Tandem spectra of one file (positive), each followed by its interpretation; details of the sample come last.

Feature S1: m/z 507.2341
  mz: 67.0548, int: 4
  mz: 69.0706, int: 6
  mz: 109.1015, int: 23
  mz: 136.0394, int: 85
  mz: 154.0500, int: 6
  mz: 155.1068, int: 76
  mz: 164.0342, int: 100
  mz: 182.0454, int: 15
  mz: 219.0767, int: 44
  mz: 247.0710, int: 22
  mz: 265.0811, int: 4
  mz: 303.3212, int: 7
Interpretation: Ion C25H35N2O9+, likely [M+H]+ of C25H34N2O9; structure open. Likely class: Benzene and substituted derivatives. RT = 9.3 min.
Peak assignments: m/z 67.0548 C5H7+ | m/z 69.0706 C5H9+ | m/z 109.1015 C8H13+ | m/z 136.0394 C7H6NO2+ | m/z 154.0500 C7H8NO3+ | m/z 155.1068 C9H15O2+ | m/z 164.0342 C8H6NO3+ | m/z 182.0454 C8H8NO4+ | m/z 219.0767 C11H11N2O3+ | m/z 247.0710 C12H11N2O4+
Structure candidates for C25H34N2O9 [M+H]+, most likely first: 13% Antimycin A4a, CCCCC1C(=O)OC(C)C(NC(=O)c2cccc(NC=O)c2O)C(=O)OC(C)C1OC(=O)C(C)C | 11% Antimycin A4, CCCCC1C(=O)OC(C)C(NC(=O)c2cccc(NC=O)c2O)C(=O)OC(C)C1OC(=O)CCC | 76% not listed

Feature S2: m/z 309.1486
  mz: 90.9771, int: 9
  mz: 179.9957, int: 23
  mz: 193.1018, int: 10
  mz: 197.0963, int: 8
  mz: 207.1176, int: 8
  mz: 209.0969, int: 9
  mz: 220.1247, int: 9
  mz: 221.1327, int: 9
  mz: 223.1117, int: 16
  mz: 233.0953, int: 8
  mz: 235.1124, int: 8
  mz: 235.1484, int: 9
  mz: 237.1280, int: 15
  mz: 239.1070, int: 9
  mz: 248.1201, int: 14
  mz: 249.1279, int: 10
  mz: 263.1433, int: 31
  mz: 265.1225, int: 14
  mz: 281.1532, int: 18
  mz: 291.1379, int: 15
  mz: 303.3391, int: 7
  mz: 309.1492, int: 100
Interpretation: Ion formula C20H21O3+; adduct and structure open. RT = 9.4 min.
Peak assignments: m/z 193.1018 C15H13+ | m/z 197.0963 C14H13O+ | m/z 207.1176 C16H15+ | m/z 209.0969 C15H13O+ | m/z 220.1247 C17H16+• | m/z 221.1327 C17H17+ (loss of C3H4O3) | m/z 223.1117 C16H15O+ (loss of C4H6O2) | m/z 235.1124 C17H15O+ (loss of C3H6O2) | m/z 235.1484 C18H19+ (loss of C2H2O3) | m/z 237.1280 C17H17O+ (loss of C3H4O2) | m/z 239.1070 C16H15O2+ (loss of C4H6O) | m/z 248.1201 C18H16O+• | m/z 249.1279 C18H17O+ (loss of C2H4O2) | m/z 263.1433 C19H19O+ (loss of CH2O2) | m/z 265.1225 C18H17O2+ (loss of C2H4O) | m/z 281.1532 C19H21O2+ (loss of CO) | m/z 291.1379 C20H19O2+ (loss of H2O) | m/z 309.1492 C20H21O3+ (precursor)

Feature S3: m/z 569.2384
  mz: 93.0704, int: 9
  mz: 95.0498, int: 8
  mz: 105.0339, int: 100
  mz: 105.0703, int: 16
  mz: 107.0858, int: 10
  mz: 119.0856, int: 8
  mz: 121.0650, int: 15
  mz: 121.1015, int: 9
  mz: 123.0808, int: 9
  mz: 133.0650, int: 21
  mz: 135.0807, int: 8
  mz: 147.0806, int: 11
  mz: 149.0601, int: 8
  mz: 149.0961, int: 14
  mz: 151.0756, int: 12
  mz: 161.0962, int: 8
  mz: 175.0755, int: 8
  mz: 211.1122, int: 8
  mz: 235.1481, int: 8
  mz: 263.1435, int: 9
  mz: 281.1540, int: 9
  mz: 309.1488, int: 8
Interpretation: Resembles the [M+H]+ spectrum of Baccatin III (CC(=O)OC1=C2C(C)C(O)CC(O)(C(OC(=O)c3ccccc3)C3C4(OC(C)=O)COC4CC(O)C3(C)C1=O)C2(C)C, m/z 587.2487); the precursor differs by -H2O. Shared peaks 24, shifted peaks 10. Ion formula C31H37O10+. Likely change: water lost: an anhydro form, or an in-source dehydration ion of the same compound. The link is tentative. RT = 9.4 min.
Peak assignments: m/z 93.0704 C7H9+ | m/z 95.0498 C6H7O+ | m/z 105.0339 C7H5O+ | m/z 105.0703 C8H9+ | m/z 107.0858 C8H11+ | m/z 119.0856 C9H11+ | m/z 121.0650 C8H9O+ | m/z 121.1015 C9H13+ | m/z 123.0808 C8H11O+ | m/z 133.0650 C9H9O+ | m/z 135.0807 C9H11O+ | m/z 147.0806 C10H11O+ | m/z 149.0601 C9H9O2+ | m/z 149.0961 C10H13O+ | m/z 151.0756 C9H11O2+ | m/z 161.0962 C11H13O+ | m/z 175.0755 C11H11O2+ | m/z 211.1122 C15H15O+ | m/z 235.1481 C18H19+ | m/z 263.1435 C19H19O+ | m/z 281.1540 C19H21O2+ | m/z 309.1488 C20H21O3+

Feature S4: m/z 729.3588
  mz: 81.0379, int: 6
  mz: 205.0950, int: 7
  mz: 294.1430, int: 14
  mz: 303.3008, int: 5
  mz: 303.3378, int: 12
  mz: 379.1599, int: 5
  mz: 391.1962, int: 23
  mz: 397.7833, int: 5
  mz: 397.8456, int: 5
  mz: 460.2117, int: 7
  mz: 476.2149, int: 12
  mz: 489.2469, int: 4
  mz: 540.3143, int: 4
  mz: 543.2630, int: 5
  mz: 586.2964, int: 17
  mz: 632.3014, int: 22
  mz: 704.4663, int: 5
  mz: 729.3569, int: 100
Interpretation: Ion C37H50N6NaO8+, likely [M+Na]+ of C37H50N6O8; structure open. Likely class: Peptidomimetics. RT = 9.5 min.
Peak assignments: m/z 205.0950 C9H14N2NaO2+ | m/z 294.1430 C12H21N3NaO4+ | m/z 303.3008 C17H39N2O2+ | m/z 379.1599 C15H24N4NaO6+ | m/z 391.1962 C17H28N4NaO5+ | m/z 540.3143 C36H38N5+ | m/z 586.2964 C28H43N4NaO8+• | m/z 729.3569 C37H50N6NaO8+ (precursor)
Structure candidates for C37H50N6O8 [M+Na]+, most likely first: 17% CCCC=CC=CC(=O)NC(Cc1ccccc1)C(=O)NC1COC(=O)C2CCCN2C(=O)C(C)NC(=O)C(C)N(C)C(=O)C2CCCN2C1=O (in silico) | 83% not listed

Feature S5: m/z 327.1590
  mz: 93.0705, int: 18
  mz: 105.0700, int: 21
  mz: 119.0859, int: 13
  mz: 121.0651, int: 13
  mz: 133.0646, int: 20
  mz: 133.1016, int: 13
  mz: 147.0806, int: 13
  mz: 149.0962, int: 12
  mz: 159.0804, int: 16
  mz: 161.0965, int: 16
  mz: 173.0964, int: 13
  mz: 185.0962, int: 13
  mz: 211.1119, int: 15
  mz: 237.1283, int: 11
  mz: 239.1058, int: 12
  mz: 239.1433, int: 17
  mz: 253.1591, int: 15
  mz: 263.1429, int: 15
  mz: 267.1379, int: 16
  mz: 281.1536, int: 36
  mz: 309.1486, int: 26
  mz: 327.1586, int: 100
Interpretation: Ion formula C20H23O4+; adduct and structure open. RT = 9.4 min.
Peak assignments: m/z 93.0705 C7H9+ | m/z 105.0700 C8H9+ | m/z 119.0859 C9H11+ | m/z 121.0651 C8H9O+ | m/z 133.0646 C9H9O+ | m/z 133.1016 C10H13+ | m/z 147.0806 C10H11O+ | m/z 149.0962 C10H13O+ | m/z 159.0804 C11H11O+ | m/z 161.0965 C11H13O+ | m/z 173.0964 C12H13O+ | m/z 185.0962 C13H13O+ | m/z 211.1119 C15H15O+ | m/z 237.1283 C17H17O+ (loss of C3H6O3) | m/z 239.1433 C17H19O+ (loss of C3H4O3) | m/z 253.1591 C18H21O+ (loss of C2H2O3) | m/z 263.1429 C19H19O+ (loss of CH2O2 + H2O) | m/z 267.1379 C18H19O2+ (loss of C2H4O2) | m/z 281.1536 C19H21O2+ (loss of CH2O2) | m/z 309.1486 C20H21O3+ (loss of H2O) | m/z 327.1586 C20H23O4+ (precursor)

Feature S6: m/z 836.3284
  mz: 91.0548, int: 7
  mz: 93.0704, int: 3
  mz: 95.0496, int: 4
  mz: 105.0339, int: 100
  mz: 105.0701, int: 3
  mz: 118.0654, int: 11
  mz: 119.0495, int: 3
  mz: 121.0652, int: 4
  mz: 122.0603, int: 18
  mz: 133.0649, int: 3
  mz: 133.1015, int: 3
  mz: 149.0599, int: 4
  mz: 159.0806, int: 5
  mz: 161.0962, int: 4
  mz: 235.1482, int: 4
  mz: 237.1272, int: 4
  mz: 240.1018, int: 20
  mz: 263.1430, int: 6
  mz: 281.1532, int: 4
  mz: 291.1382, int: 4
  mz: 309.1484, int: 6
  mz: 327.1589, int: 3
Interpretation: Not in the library, but it fragments like Taxol (CC(=O)OC1=C2C(C)C(OC(=O)C(O)C(NC(=O)c3ccccc3)c3ccccc3)CC(O)(C(OC(=O)c3ccccc3)C3C4(OC(C)=O)COC4CC(O)C3(C)C1=O)C2(C)C) offset by -18.0106 = -H2O. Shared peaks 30, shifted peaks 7. Ion formula C47H50NO13+. Reads as water lost: an anhydro form, or an in-source dehydration ion of the same compound. The formula is firmer than the structure. RT = 9.4 min.
Peak assignments: m/z 91.0548 C7H7+ | m/z 93.0704 C7H9+ | m/z 95.0496 C6H7O+ | m/z 105.0339 C7H5O+ | m/z 105.0701 C8H9+ | m/z 118.0654 C8H8N+ | m/z 119.0495 C8H7O+ | m/z 121.0652 C8H9O+ | m/z 122.0603 C7H8NO+ | m/z 133.0649 C9H9O+ | m/z 133.1015 C10H13+ | m/z 149.0599 C9H9O2+ | m/z 159.0806 C11H11O+ | m/z 161.0962 C11H13O+ | m/z 235.1482 C18H19+ | m/z 237.1272 C17H17O+ | m/z 240.1018 C15H14NO2+ | m/z 263.1430 C19H19O+ | m/z 281.1532 C19H21O2+ | m/z 291.1382 C20H19O2+ | m/z 309.1484 C20H21O3+ | m/z 327.1589 C20H23O4+

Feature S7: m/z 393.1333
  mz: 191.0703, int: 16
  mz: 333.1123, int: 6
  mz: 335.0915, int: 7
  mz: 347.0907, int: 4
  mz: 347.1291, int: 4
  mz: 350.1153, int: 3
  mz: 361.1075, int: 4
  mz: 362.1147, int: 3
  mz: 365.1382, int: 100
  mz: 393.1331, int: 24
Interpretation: Neutral formula C23H22O7 ([M+H-H2O]+); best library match Tephrosin, SMILES COc1cc2c(cc1OC)C1(O)C(=O)c3ccc4c(c3OC1CO2)C=CC(C)(C)O4. The spectrum does not separate it from Sarcolobine (COc1cc2c(cc1OC)C1(O)C(=O)c3ccc4c(c3OC1CO2)C1C(O4)C1(C)C). Class: Phenylpropanoids and polyketides > Isoflavonoids. RT = 9.3 min.
Peak assignments: m/z 191.0703 C11H11O3+ | m/z 333.1123 C21H17O4+ (loss of C2H4O2) | m/z 335.0915 C20H15O5+ (loss of C3H6O) | m/z 347.0907 C21H15O5+ (loss of C2H6O) | m/z 347.1291 C22H19O4+ (loss of CH2O2) | m/z 361.1075 C22H17O5+ (loss of CH4O) | m/z 365.1382 C22H21O5+ (loss of CO) | m/z 393.1331 C23H21O6+ (precursor)

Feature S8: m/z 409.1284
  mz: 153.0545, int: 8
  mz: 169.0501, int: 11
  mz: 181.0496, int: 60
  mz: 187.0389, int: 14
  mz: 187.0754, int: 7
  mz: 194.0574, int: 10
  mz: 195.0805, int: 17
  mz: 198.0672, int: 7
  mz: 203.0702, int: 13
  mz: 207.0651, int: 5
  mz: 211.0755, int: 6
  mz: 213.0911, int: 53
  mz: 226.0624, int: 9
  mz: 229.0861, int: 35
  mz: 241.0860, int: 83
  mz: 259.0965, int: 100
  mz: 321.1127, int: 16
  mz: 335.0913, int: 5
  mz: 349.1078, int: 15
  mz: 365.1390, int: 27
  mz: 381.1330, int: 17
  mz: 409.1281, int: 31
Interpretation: Ion formula C23H21O7+; adduct and structure open. RT = 9.3 min.
Peak assignments: m/z 153.0545 C8H9O3+ | m/z 169.0501 C8H9O4+ | m/z 181.0496 C9H9O4+ | m/z 187.0389 C11H7O3+ | m/z 187.0754 C12H11O2+ | m/z 194.0574 C10H10O4+• | m/z 195.0805 C14H11O+ | m/z 203.0702 C12H11O3+ | m/z 207.0651 C11H11O4+ | m/z 211.0755 C14H11O2+ | m/z 213.0911 C14H13O2+ | m/z 229.0861 C14H13O3+ | m/z 241.0860 C15H13O3+ | m/z 259.0965 C15H15O4+ | m/z 321.1127 C20H17O4+ (loss of C3H4O3) | m/z 335.0913 C20H15O5+ (loss of C3H6O2) | m/z 349.1078 C21H17O5+ (loss of C2H4O2) | m/z 365.1390 C22H21O5+ (loss of CO2) | m/z 381.1330 C22H21O6+ (loss of CO) | m/z 409.1281 C23H21O7+ (precursor)

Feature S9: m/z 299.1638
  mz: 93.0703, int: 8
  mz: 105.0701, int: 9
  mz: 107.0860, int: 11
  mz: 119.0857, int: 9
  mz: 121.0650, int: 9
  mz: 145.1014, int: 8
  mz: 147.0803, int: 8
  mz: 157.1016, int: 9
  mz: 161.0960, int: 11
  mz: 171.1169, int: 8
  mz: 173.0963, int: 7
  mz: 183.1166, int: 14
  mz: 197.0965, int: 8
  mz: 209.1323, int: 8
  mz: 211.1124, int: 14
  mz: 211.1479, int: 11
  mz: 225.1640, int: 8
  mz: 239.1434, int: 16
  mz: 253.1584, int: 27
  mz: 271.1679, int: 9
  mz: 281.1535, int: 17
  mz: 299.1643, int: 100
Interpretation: Ion formula C19H23O3+; adduct and structure open. RT = 9.4 min.
Peak assignments: m/z 93.0703 C7H9+ | m/z 105.0701 C8H9+ | m/z 107.0860 C8H11+ | m/z 119.0857 C9H11+ | m/z 121.0650 C8H9O+ | m/z 145.1014 C11H13+ | m/z 147.0803 C10H11O+ | m/z 157.1016 C12H13+ | m/z 161.0960 C11H13O+ | m/z 171.1169 C13H15+ | m/z 173.0963 C12H13O+ | m/z 183.1166 C14H15+ | m/z 197.0965 C14H13O+ | m/z 209.1323 C16H17+ (loss of C3H6O3) | m/z 211.1124 C15H15O+ (loss of C4H8O2) | m/z 211.1479 C16H19+ (loss of C3H4O3) | m/z 225.1640 C17H21+ (loss of C2H2O3) | m/z 239.1434 C17H19O+ (loss of C2H4O2) | m/z 253.1584 C18H21O+ (loss of CH2O2) | m/z 281.1535 C19H21O2+ (loss of H2O) | m/z 299.1643 C19H23O3+ (precursor)

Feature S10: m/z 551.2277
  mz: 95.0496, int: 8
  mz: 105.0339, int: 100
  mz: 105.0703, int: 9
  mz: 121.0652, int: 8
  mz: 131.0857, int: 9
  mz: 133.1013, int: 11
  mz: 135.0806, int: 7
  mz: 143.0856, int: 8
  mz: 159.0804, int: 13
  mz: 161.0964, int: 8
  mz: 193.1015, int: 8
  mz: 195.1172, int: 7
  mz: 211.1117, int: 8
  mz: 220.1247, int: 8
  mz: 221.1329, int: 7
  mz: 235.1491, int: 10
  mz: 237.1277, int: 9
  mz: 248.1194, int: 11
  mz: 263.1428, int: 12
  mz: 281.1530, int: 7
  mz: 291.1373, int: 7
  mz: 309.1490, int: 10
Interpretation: Ion formula C31H35O9+; adduct and structure open. RT = 9.4 min.
Peak assignments: m/z 95.0496 C6H7O+ | m/z 105.0339 C7H5O+ | m/z 105.0703 C8H9+ | m/z 121.0652 C8H9O+ | m/z 131.0857 C10H11+ | m/z 133.1013 C10H13+ | m/z 135.0806 C9H11O+ | m/z 143.0856 C11H11+ | m/z 159.0804 C11H11O+ | m/z 161.0964 C11H13O+ | m/z 193.1015 C15H13+ | m/z 195.1172 C15H15+ | m/z 211.1117 C15H15O+ | m/z 221.1329 C17H17+ | m/z 235.1491 C18H19+ | m/z 237.1277 C17H17O+ | m/z 248.1194 C18H16O+• | m/z 263.1428 C19H19O+ | m/z 309.1490 C20H21O3+
Structure candidates, most likely first: 30% Baccatin III, CC(=O)OC1C(=O)C2(C)C(O)CC3OCC3(OC(C)=O)C2C(OC(=O)c2ccccc2)C2(O)CC(O)C(C)=C1C2(C)C as [M+H-2H2O]+ | 7% CC(=O)OC1C(=O)C2(C)C=CC3OCC3(OC(C)=O)C2C(OC(=O)c2ccccc2)C2(O)CC(O)C(C)=C1C2(C)C as [M+H-H2O]+ | 63% not listed

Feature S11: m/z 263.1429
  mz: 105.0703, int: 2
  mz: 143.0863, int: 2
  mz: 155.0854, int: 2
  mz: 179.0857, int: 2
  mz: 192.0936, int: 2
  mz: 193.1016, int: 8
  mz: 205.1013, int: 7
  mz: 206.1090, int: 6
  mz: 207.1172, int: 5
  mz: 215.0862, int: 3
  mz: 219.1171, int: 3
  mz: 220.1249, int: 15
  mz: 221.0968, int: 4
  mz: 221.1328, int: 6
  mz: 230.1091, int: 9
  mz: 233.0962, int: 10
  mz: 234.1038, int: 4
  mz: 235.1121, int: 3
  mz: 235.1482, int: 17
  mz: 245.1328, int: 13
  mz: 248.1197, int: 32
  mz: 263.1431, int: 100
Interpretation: Ion formula C19H19O+; adduct and structure open. RT = 9.4 min.
Peak assignments: m/z 105.0703 C8H9+ | m/z 143.0863 C11H11+ | m/z 155.0854 C12H11+ | m/z 179.0857 C14H11+ (loss of C5H8O) | m/z 193.1016 C15H13+ (loss of C4H6O) | m/z 205.1013 C16H13+ (loss of C3H6O) | m/z 206.1090 C16H14+• | m/z 207.1172 C16H15+ (loss of C3H4O) | m/z 215.0862 C17H11+ (loss of C2H8O) | m/z 219.1171 C17H15+ (loss of C2H4O) | m/z 220.1249 C17H16+• | m/z 221.0968 C16H13O+ (loss of C3H6) | m/z 221.1328 C17H17+ (loss of C2H2O) | m/z 230.1091 C18H14+• | m/z 233.0962 C17H13O+ (loss of C2H6) | m/z 234.1038 C17H14O+• | m/z 235.1121 C17H15O+ (loss of C2H4) | m/z 235.1482 C18H19+ (loss of CO) | m/z 245.1328 C19H17+ (loss of H2O) | m/z 248.1197 C18H16O+• | m/z 263.1431 C19H19O+ (precursor)

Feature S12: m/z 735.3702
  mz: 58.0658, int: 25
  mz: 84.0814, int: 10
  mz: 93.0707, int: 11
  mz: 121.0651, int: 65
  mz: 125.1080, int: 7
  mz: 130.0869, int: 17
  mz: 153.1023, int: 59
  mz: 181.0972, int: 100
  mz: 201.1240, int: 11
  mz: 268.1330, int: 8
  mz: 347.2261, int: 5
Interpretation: Ion formula C38H51N6O9+; adduct and structure open. Likely class: Peptidomimetics. RT = 9.3 min.
Peak assignments: m/z 58.0658 C3H8N+ | m/z 84.0814 C5H10N+ | m/z 93.0707 C7H9+ | m/z 121.0651 C8H9O+ | m/z 125.1080 C7H13N2+ | m/z 130.0869 C6H12NO2+ | m/z 153.1023 C8H13N2O+ | m/z 181.0972 C9H13N2O2+ | m/z 201.1240 C9H17N2O3+ | m/z 268.1330 C17H18NO2+

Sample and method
Mass spectrometer: Q Exactive HF
Preparation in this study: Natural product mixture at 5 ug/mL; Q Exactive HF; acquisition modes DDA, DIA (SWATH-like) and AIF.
Study design: A mixture of natural product standards was analysed with three acquisition modes: data-dependent MS/MS, data-independent (SWATH) and all-ion fragmentation. The design compares acquisition methods with triplicate injections.
This injection: material: mixture of natural product standards; method: data-dependent acquisition (DDA), Q Exactive HF; dose: 5 ug/mL; run type: standard
Study: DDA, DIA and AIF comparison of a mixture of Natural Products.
